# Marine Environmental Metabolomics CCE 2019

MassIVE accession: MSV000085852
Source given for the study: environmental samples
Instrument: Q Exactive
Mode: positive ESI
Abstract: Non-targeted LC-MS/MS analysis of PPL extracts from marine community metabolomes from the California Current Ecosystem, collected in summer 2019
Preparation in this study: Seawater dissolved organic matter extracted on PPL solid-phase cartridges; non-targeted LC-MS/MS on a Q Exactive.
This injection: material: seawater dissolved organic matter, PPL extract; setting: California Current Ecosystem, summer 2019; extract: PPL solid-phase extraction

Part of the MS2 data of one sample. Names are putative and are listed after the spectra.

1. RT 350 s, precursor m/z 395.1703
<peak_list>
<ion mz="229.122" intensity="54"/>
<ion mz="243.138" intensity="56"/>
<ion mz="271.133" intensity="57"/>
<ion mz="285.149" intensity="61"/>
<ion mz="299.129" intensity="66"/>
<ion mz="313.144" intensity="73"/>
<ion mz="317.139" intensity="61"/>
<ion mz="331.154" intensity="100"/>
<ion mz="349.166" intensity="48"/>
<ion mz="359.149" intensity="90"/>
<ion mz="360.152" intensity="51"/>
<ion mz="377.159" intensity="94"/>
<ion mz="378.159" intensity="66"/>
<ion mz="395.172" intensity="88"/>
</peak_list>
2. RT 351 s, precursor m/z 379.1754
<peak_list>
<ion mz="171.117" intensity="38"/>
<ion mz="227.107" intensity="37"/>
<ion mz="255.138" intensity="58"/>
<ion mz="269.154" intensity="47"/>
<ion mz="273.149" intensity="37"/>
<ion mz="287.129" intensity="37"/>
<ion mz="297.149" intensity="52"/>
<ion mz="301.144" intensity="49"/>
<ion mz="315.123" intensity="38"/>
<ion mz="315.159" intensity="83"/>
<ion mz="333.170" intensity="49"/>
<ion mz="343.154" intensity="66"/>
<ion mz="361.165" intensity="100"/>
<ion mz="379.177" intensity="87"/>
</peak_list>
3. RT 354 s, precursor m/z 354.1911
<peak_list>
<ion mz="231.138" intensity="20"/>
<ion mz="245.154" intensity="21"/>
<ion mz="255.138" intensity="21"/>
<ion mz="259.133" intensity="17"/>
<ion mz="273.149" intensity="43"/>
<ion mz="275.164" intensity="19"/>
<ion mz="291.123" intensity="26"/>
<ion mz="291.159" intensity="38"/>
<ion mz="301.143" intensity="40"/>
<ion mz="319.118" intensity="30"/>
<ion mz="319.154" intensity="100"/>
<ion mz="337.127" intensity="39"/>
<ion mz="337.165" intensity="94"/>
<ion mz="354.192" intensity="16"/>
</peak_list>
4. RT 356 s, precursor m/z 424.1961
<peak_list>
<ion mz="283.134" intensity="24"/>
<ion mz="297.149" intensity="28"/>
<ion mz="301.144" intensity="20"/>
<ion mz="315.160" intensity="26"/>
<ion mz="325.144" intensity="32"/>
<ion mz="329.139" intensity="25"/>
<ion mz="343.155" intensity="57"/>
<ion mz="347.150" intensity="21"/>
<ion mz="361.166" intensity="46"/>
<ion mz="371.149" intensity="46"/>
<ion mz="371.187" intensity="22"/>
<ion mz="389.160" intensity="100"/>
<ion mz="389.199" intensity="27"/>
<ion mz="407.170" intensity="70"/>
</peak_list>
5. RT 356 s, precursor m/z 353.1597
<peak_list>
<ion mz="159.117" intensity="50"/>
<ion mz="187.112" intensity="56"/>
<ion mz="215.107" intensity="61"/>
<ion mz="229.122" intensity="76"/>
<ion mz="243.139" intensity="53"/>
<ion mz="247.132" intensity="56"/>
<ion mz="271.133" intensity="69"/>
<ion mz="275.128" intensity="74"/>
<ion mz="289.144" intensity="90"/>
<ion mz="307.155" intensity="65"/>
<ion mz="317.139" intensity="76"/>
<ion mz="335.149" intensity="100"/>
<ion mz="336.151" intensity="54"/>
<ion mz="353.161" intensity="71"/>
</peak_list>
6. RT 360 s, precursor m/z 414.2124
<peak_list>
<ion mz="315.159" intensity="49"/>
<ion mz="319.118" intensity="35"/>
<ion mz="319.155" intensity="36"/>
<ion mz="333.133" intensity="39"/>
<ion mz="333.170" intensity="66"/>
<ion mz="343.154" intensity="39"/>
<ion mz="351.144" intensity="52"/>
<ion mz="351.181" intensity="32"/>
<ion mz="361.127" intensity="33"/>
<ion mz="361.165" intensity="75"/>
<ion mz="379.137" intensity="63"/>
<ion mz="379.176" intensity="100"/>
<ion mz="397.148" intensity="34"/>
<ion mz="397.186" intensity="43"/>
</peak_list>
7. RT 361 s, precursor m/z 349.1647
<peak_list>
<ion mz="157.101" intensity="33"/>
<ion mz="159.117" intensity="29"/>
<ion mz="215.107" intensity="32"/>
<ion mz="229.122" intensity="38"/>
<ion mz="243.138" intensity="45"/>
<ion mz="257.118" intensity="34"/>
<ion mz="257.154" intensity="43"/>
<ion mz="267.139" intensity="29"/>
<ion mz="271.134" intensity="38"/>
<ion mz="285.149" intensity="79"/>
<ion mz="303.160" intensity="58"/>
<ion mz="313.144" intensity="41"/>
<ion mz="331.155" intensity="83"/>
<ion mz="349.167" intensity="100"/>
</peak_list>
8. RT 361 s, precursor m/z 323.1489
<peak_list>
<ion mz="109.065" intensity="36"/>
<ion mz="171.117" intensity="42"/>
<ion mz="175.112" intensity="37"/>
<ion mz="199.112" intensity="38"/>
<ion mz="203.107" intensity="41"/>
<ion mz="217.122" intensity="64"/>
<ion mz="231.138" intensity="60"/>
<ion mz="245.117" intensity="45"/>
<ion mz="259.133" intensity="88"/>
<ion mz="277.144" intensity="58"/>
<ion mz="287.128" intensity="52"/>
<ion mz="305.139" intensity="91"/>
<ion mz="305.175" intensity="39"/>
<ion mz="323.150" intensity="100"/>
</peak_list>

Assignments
1 (395.1703): C20H27O8+; most likely C20H26O8 as [M+H]+. No structure assigned. Class: Prenol lipids.
Fragment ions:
  243.138: C16H19O2+
  271.133: C17H19O3+
  285.149: C18H21O3+
  299.129: C18H19O4+
  313.144: C19H21O4+
  317.139: C18H21O5+
  331.154: C19H23O5+
  349.166: C19H25O6+
  359.149: C20H23O6+
  395.172: C20H27O8+ (precursor)
2 (379.1754): The ion is C20H27O7+.
Fragment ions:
  171.117: C13H15+
  227.107: C15H15O2+
  255.138: C17H19O2+
  269.154: C18H21O2+
  273.149: C17H21O3+
  287.129: C17H19O4+
  297.149: C19H21O3+
  301.144: C18H21O4+
  315.123: C18H19O5+
  315.159: C19H23O4+
  333.170: C19H25O5+
  343.154: C20H23O5+
  361.165: C20H25O6+
  379.177: C20H27O7+ (precursor)
3 (354.1911): C18H28NO6+; most likely C18H24O6 as [M+NH4]+. No structure assigned.
Fragment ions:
  231.138: C15H19O2+
  245.154: C16H21O2+
  255.138: C17H19O2+
  259.133: C16H19O3+
  273.149: C17H21O3+
  275.164: C17H23O3+
  291.123: C16H19O5+
  301.143: C18H21O4+
  319.154: C18H23O5+
  337.165: C18H25O6+
  354.192: C18H28NO6+ (precursor)
4 (424.1961): C21H30NO8+; most likely C21H26O8 as [M+NH4]+. No structure assigned.
Fragment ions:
  283.134: C18H19O3+
  297.149: C19H21O3+
  301.144: C18H21O4+
  315.160: C19H23O4+
  325.144: C20H21O4+
  329.139: C19H21O5+
  343.155: C20H23O5+
  347.150: C19H23O6+
  361.166: C20H25O6+
  371.149: C21H23O6+
  389.160: C21H25O7+
  407.170: C21H27O8+
5 (353.1597): The ion is C18H25O7+.
Fragment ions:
  159.117: C12H15+
  187.112: C13H15O+
  215.107: C14H15O2+
  229.122: C15H17O2+
  243.139: C16H19O2+
  271.133: C17H19O3+
  275.128: C16H19O4+
  289.144: C17H21O4+
  307.155: C17H23O5+
  317.139: C18H21O5+
  335.149: C18H23O6+
  353.161: C18H25O7+ (precursor)
6 (414.2124): C20H32NO8+; most likely C20H28O8 as [M+NH4]+. No structure assigned.
Fragment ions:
  315.159: C19H23O4+
  319.118: C17H19O6+
  319.155: C18H23O5+
  333.170: C19H25O5+
  343.154: C20H23O5+
  351.181: C19H27O6+
  361.165: C20H25O6+
  379.176: C20H27O7+
  397.186: C20H29O8+
7 (349.1647): The ion is C19H25O6+.
Fragment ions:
  157.101: C12H13+
  159.117: C12H15+
  215.107: C14H15O2+
  229.122: C15H17O2+
  243.138: C16H19O2+
  257.118: C16H17O3+
  257.154: C17H21O2+
  267.139: C18H19O2+
  271.134: C17H19O3+
  285.149: C18H21O3+
  303.160: C18H23O4+
  313.144: C19H21O4+
  331.155: C19H23O5+
  349.167: C19H25O6+ (precursor)
8 (323.1489): The ion is C17H23O6+.
Fragment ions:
  109.065: C7H9O+
  171.117: C13H15+
  175.112: C12H15O+
  199.112: C14H15O+
  203.107: C13H15O2+
  217.122: C14H17O2+
  231.138: C15H19O2+
  259.133: C16H19O3+
  277.144: C16H21O4+
  287.128: C17H19O4+
  305.139: C17H21O5+
  323.150: C17H23O6+ (precursor)
